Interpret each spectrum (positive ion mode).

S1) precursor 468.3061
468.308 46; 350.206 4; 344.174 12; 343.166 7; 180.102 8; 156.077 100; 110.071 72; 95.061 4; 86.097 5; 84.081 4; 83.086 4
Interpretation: Likely formula C24H41N3O6 ([M+H]+, ion C24H42N3O6+). It comes off at 190 s.
Peaks: 86.097: C5H12N+; 110.071: C5H8N3+; 156.077: C6H10N3O2+; 180.102: C10H14NO2+; 468.308: C24H42N3O6+ (precursor)

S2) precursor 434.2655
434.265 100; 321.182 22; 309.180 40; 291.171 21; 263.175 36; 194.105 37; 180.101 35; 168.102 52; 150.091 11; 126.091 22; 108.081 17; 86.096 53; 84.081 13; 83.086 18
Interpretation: Composition C23H36N3O5+; not identified further. It comes off at 195 s.
Peaks: 83.086: C6H11+; 84.081: C5H10N+; 86.096: C5H12N+; 108.081: C7H10N+; 126.091: C7H12NO+; 150.091: C9H12NO+; 168.102: C9H14NO2+; 180.101: C10H14NO2+; 194.105: C10H14N2O2+•; 263.175: C15H23N2O2+; 291.171: C16H23N2O3+; 309.180: C16H25N2O4+; 321.182: C17H25N2O4+; 434.265: C23H36N3O5+ (precursor)

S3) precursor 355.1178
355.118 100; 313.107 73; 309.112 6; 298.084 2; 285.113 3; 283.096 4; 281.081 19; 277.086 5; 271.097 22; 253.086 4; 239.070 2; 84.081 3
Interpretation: Composition C20H19O6+; not identified further. It comes off at 194 s.
Peaks: 253.086: C16H13O3+; 271.097: C16H15O4+ loss of C4H4O2; 277.086: C18H13O3+ loss of C2H6O3; 281.081: C17H13O4+ loss of C3H6O2; 283.096: C17H15O4+ loss of C3H4O2; 309.112: C19H17O4+ loss of CH2O2; 313.107: C18H17O5+ loss of C2H2O; 355.118: C20H19O6+ (precursor)

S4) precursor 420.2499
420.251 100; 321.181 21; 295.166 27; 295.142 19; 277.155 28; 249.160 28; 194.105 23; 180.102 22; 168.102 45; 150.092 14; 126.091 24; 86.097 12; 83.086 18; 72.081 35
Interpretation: Composition C22H34N3O5+; not identified further. It comes off at 184 s.
Peaks: 72.081: C4H10N+; 83.086: C6H11+; 86.097: C5H12N+; 126.091: C7H12NO+; 150.092: C9H12NO+; 168.102: C9H14NO2+; 180.102: C10H14NO2+; 194.105: C10H14N2O2+•; 249.160: C14H21N2O2+; 277.155: C15H21N2O3+; 295.142: C15H21NO5+•; 295.166: C15H23N2O4+; 321.181: C17H25N2O4+ loss of C5H9NO; 420.251: C22H34N3O5+ (precursor)

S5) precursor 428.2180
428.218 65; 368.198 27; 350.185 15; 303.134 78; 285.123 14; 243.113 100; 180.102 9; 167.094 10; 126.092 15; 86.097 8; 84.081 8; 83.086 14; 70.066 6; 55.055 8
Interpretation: Formula only (level 4): C23H29N3O5, [M+H]+. It comes off at 190 s.
Peaks: 55.055: C4H7+; 70.066: C4H8N+; 83.086: C6H11+; 84.081: C5H10N+; 86.097: C5H12N+; 126.092: C7H12NO+; 167.094: C9H13NO2+•; 180.102: C10H14NO2+; 243.113: C14H15N2O2+; 285.123: C16H17N2O3+; 303.134: C16H19N2O4+; 350.185: C21H24N3O2+ loss of C2H6O3; 428.218: C23H30N3O5+ (precursor)

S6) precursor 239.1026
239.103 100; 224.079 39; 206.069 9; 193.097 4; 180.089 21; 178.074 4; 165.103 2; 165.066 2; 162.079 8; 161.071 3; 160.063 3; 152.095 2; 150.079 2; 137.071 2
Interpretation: Likely formula C11H14N2O4 ([M+H]+, ion C11H15N2O4+). It comes off at 203 s.
Peaks: 137.071: C7H9N2O+; 161.071: C9H9N2O+ loss of C2H6O3; 162.079: C9H10N2O+•; 165.066: C8H9N2O2+ loss of C3H6O2; 165.103: C9H13N2O+ loss of C2H2O3; 178.074: C9H10N2O2+•; 180.089: C9H12N2O2+•; 193.097: C10H13N2O2+ loss of CH2O2; 206.069: C10H10N2O3+•; 224.079: C10H12N2O4+•; 239.103: C11H15N2O4+ (precursor)

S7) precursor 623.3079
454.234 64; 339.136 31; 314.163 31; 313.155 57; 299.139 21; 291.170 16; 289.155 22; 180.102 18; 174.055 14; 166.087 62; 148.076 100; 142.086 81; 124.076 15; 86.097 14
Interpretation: Likely formula C33H42N4O8 ([M+H]+, ion C33H43N4O8+). Likely class: Tetrapyrroles and derivatives. It comes off at 194 s.
Peaks: 86.097: C5H12N+; 124.076: C7H10NO+; 142.086: C7H12NO2+; 148.076: C9H10NO+; 166.087: C9H12NO2+; 174.055: C10H8NO2+; 180.102: C10H14NO2+; 289.155: C16H21N2O3+; 291.170: C16H23N2O3+; 299.139: C17H19N2O3+; 313.155: C18H21N2O3+; 314.163: C18H22N2O3+•; 339.136: C22H17N3O+•; 454.234: C25H32N3O5+

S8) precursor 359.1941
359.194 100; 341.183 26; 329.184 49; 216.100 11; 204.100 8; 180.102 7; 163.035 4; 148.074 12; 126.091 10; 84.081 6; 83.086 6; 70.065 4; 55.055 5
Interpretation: Likely formula C18H28N2O4 ([M+Na]+, ion C18H28N2NaO4+). It comes off at 199 s.
Peaks: 55.055: C4H7+; 70.065: C4H8N+; 83.086: C6H11+; 84.081: C5H10N+; 126.091: C7H12NO+; 148.074: C7H11NNaO+; 180.102: C10H14NO2+; 204.100: C10H15NNaO2+; 216.100: C11H15NNaO2+; 329.184: C17H26N2NaO3+ loss of CH2O; 341.183: C18H26N2NaO3+ loss of H2O; 359.194: C18H28N2NaO4+ (precursor)

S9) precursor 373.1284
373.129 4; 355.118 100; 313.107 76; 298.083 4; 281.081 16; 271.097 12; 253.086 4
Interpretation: Composition C20H21O7+; not identified further. It comes off at 194 s.
Peaks: 271.097: C16H15O4+; 281.081: C17H13O4+ loss of C3H8O3; 313.107: C18H17O5+ loss of C2H4O2; 355.118: C20H19O6+ loss of H2O; 373.129: C20H21O7+ (precursor)

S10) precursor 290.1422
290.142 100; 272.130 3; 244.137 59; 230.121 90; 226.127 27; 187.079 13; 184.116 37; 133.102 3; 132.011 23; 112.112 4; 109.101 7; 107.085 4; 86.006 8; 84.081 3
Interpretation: Likely formula C13H23NO4S ([M+H]+, ion C13H24NO4S+). It comes off at 187 s.
Peaks: 86.006: C3H4NS+; 109.101: C8H13+; 112.112: C7H14N+; 132.011: C4H6NO2S+; 184.116: C10H18NS+; 187.079: C9H15O2S+; 226.127: C12H20NOS+ loss of CH2O2 + H2O; 230.121: C11H20NO2S+ loss of C2H4O2; 244.137: C12H22NO2S+ loss of CH2O2; 290.142: C13H24NO4S+ (precursor)

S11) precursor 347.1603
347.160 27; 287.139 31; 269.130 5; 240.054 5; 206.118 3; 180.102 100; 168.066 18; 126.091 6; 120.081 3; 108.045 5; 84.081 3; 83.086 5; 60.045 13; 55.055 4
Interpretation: Composition C18H23N2O5+; not identified further. It comes off at 200 s.
Peaks: 55.055: C4H7+; 60.045: C2H6NO+; 83.086: C6H11+; 108.045: C6H6NO+; 126.091: C7H12NO+; 168.066: C8H10NO3+; 180.102: C10H14NO2+; 287.139: C16H19N2O3+ loss of C2H4O2; 347.160: C18H23N2O5+ (precursor)

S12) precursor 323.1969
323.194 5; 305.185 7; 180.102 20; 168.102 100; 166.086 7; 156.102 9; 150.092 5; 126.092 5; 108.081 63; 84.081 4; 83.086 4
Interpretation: Ion formula probably C17H27N2O4+. It comes off at 188 s.
Peaks: 108.081: C7H10N+; 126.092: C7H12NO+; 150.092: C9H12NO+; 156.102: C8H14NO2+; 166.086: C9H12NO2+; 168.102: C9H14NO2+; 180.102: C10H14NO2+; 305.185: C17H25N2O3+ loss of H2O; 323.194: C17H27N2O4+ (precursor)

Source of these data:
Organism: Homo sapiens
Acquired on: Q Exactive
Treatment: Rox diet
Clinical group: rheumatoid arthritis
Time: 14 days before diet
Material: feces
Data set: Pilot Data - Human Rheumatoid arthritis
